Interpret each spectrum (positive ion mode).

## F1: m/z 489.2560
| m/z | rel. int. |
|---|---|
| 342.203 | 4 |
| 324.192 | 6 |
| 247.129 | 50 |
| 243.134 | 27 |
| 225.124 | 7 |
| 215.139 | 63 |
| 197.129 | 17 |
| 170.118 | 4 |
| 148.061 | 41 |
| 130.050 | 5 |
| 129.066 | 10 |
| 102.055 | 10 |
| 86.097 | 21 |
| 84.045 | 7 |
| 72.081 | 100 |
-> Ion C21H37N4O9+, likely [M+H]+ of C21H36N4O9; structure open. Likely class: Polypeptides. Confidence 1.00. Elutes at 81 s.
Candidates for C21H36N4O9 [M+H]+, with the chance of each: CC(C)CC(NC(=O)C(N)CCC(=O)O)C(=O)NC(C(=O)NC(CCC(=O)O)C(=O)O)C(C)C (in silico), p=0.06; CCC(C)C(NC(=O)C(N)CCC(=O)O)C(=O)NC(C(=O)NC(CCC(=O)O)C(=O)O)C(C)C (in silico), p=0.04; none of these, p=0.90

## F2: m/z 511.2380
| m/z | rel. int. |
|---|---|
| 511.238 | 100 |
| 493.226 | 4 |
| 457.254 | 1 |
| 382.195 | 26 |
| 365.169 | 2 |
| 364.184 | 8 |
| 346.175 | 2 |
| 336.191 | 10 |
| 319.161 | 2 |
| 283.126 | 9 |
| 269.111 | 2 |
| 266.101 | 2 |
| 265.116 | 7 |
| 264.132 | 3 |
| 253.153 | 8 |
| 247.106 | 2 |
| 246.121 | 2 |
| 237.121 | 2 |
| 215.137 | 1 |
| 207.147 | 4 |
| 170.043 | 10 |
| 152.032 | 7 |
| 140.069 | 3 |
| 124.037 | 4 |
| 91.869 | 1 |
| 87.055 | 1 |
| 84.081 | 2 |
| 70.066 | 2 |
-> Fragments: 382.195 C16H29N3NaO6+, 336.191 C15H27N3NaO4+, 170.043 C5H9NNaO4+. Ion C21H36N4NaO9+, likely [M+Na]+ of C21H36N4O9; structure open. Confidence 0.99. Elutes at 81 s.
Candidates for C21H36N4O9 [M+Na]+, with the chance of each: CC(C)CC(NC(=O)C(N)CCC(=O)O)C(=O)NC(C(=O)NC(CCC(=O)O)C(=O)O)C(C)C (in silico), p=0.13; CCC(C)C(NC(=O)C(N)CCC(=O)O)C(=O)NC(C(=O)NC(CCC(=O)O)C(=O)O)C(C)C (in silico), p=0.04; none of these, p=0.83

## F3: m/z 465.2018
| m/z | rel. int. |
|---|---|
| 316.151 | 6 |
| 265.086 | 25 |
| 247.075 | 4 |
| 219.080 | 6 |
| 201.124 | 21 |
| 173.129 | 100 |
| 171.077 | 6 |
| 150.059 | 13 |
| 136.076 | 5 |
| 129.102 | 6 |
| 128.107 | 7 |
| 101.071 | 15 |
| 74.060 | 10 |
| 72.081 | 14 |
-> Fragments: 265.086 C9H17N2O5S+, 201.124 C9H17N2O3+, 173.129 C8H17N2O2+. Ion C18H33N4O8S+, likely [M+H]+ of C18H32N4O8S; structure open. Likely class: Carboxylic acids and derivatives. Confidence 0.94. Elutes at 81 s.
Candidates for C18H32N4O8S [M+H]+, with the chance of each: CSCCC(NC(=O)C(CC(=O)O)NC(=O)C(NC(=O)C(N)C(C)O)C(C)C)C(=O)O (in silico), p=0.06; CSCCC(NC(=O)CC(NC(=O)C(NC(=O)C(N)C(C)O)C(C)C)C(=O)O)C(=O)O (in silico), p=0.05; none of these, p=0.89

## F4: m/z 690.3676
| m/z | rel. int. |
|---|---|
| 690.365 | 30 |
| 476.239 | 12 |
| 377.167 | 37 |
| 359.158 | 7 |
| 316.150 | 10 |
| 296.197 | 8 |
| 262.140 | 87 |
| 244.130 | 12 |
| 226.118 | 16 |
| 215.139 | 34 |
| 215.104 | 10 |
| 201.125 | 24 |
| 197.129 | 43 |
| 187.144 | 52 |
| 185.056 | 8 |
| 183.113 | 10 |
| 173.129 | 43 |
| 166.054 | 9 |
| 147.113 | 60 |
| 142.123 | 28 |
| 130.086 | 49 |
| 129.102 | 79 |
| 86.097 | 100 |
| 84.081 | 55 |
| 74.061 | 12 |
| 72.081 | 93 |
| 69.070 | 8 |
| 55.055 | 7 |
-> Assigned ions: 86.097 C5H12N+, 72.081 C4H10N+. Ion C29H52N7O12+, likely [M+H]+ of C29H51N7O12; structure open. Confidence 0.96. Elutes at 82 s.

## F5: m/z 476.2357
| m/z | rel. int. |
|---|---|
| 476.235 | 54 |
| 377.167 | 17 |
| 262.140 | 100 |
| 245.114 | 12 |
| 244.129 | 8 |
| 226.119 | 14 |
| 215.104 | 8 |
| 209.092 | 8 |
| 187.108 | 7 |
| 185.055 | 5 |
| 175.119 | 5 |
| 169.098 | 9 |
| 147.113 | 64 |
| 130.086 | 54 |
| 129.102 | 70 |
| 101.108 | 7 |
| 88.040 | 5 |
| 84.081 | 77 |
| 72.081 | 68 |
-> Peaks explained: 262.140 C10H20N3O5+, 129.102 C6H13N2O+, 84.081 C5H10N+. Ion C19H34N5O9+, likely [M+H]+ of C19H33N5O9; structure open. Confidence 1.00. Elutes at 85 s.
Candidates for C19H33N5O9 [M+H]+, with the chance of each: CC(C)C(N)C(=O)NC(CC(=O)O)C(=O)NC(CC(=O)O)C(=O)NC(CCCCN)C(=O)O (in silico), p=0.19; none of these, p=0.81

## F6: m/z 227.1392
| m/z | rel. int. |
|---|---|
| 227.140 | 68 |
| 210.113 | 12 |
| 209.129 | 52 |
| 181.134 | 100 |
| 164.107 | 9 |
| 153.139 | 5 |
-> Peaks explained: 209.129 C11H17N2O2+, 181.134 C10H17N2O+. Ion C11H19N2O3+, likely [M+H]+ of C11H18N2O3; structure open. Confidence 0.96. Elutes at 86 s.

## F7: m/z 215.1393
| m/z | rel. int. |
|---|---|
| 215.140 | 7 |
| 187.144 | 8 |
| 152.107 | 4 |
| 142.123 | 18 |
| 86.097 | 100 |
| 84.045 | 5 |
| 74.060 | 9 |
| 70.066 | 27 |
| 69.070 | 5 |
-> Peaks explained: 187.144 C9H19N2O2+, 142.123 C8H16NO+, 86.097 C5H12N+, 74.060 C3H8NO+, 70.066 C4H8N+, 69.070 C5H9+. The ion is C10H19N2O3+. Likely class: Carboxylic acids and derivatives. Confidence 1.00. Elutes at 86 s.
Candidates for C10H18N2O3 [M+H]+, with the chance of each: 3-butan-2-yl-6-(1-hydroxyethyl)piperazine-2,5-dione, CCC(C)C1NC(=O)C(C(C)O)NC1=O (in silico), p=0.12; CC(C)CC1NC(=O)C(C(C)O)NC1=O, p=0.04; none of these, p=0.84

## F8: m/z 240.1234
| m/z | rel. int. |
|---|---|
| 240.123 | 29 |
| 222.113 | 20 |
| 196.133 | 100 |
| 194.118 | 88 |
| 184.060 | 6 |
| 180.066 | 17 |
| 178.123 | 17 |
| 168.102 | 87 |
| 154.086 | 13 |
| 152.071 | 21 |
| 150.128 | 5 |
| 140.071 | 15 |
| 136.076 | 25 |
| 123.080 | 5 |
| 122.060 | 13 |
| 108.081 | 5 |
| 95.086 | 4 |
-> Fragment formulas: 196.133 C11H18NO2+, 194.118 C11H16NO2+, 168.102 C9H14NO2+, 136.076 C8H10NO+. The ion is C12H18NO4+. Confidence 0.99. Elutes at 89 s.

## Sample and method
Species named by the depositors: Bacteria
Acquired on: Q Exactive
Study design: Cheese-associated bacterial cultures were grown under different levels of iron limitation, with and without added iron, and extracted with methanol to look for siderophores. Cultures of two isolates and a CCA medium series are compared across dilution levels of the medium.
Sample: strain: JB182
Study: Cheese culture extracts 20190516
